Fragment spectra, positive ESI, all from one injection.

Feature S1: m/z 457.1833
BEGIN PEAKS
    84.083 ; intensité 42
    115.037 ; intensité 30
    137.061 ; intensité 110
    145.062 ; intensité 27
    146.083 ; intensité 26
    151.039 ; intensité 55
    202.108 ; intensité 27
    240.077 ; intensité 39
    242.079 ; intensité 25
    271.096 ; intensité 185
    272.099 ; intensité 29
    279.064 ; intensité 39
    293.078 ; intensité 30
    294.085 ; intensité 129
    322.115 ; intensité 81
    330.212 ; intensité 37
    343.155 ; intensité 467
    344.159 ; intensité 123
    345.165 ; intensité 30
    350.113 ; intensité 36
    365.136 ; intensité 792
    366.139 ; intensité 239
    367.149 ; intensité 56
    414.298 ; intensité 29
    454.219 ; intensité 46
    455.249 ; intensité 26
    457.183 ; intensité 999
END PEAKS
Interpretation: Likely formula C23H30O8 ([M+Na]+, ion C23H30NaO8+). Elutes at 169 s.
Peak assignments: 457.183 C23H30NaO8+ (precursor); 365.136 C20H22NaO5+ loss of C3H8O3; 343.155 C20H23O5+; 271.096 C16H15O4+; 151.039 C8H7O3+; 137.061 C8H9O2+

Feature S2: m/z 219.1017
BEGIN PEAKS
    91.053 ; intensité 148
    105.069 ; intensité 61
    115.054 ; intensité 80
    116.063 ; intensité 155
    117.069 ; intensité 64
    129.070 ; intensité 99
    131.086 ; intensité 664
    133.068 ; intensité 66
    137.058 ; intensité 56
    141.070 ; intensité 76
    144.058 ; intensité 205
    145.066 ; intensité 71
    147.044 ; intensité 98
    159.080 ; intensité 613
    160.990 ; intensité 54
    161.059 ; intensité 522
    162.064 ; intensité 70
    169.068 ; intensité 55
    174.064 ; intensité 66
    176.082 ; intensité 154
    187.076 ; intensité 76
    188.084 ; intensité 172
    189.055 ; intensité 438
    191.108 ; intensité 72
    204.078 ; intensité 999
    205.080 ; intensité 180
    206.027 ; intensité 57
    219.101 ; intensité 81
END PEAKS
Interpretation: Ion formula C13H15O3+; adduct and structure open. Elutes at 178 s.
Peak assignments: 219.101 C13H15O3+ (precursor); 204.078 C12H12O3+•; 189.055 C11H9O3+ loss of C2H6; 188.084 C12H12O2+•; 187.076 C12H11O2+ loss of CH4O; 176.082 C11H12O2+•; 161.059 C10H9O2+ loss of C3H6O; 159.080 C11H11O+ loss of C2H4O2; 147.044 C9H7O2+ loss of C4H8O; 145.066 C10H9O+ loss of C3H6O2; 144.058 C10H8O+•; 141.070 C11H9+ loss of C2H6O3; 131.086 C10H11+ loss of C3H4O3; 129.070 C10H9+ loss of C3H6O3; 115.054 C9H7+

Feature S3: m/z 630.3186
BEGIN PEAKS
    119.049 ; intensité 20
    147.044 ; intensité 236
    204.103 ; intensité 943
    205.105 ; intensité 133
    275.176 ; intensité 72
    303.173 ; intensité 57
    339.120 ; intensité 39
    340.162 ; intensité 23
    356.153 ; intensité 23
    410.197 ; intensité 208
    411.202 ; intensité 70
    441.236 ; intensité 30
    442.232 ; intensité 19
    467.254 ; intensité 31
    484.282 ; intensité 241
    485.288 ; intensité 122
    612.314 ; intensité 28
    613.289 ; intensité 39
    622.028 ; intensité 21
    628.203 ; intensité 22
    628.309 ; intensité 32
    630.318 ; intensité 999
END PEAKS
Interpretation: Likely formula C36H43N3O7 ([M+H]+, ion C36H44N3O7+). Elutes at 179 s.
Peak assignments: 630.318 C36H44N3O7+ (precursor); 613.289 C36H41N2O7+ loss of NH3; 485.288 C27H39N3O5+•; 410.197 C24H28NO5+; 339.120 C15H19N2O7+; 275.176 C16H23N2O2+; 204.103 C12H14NO2+; 147.044 C9H7O2+
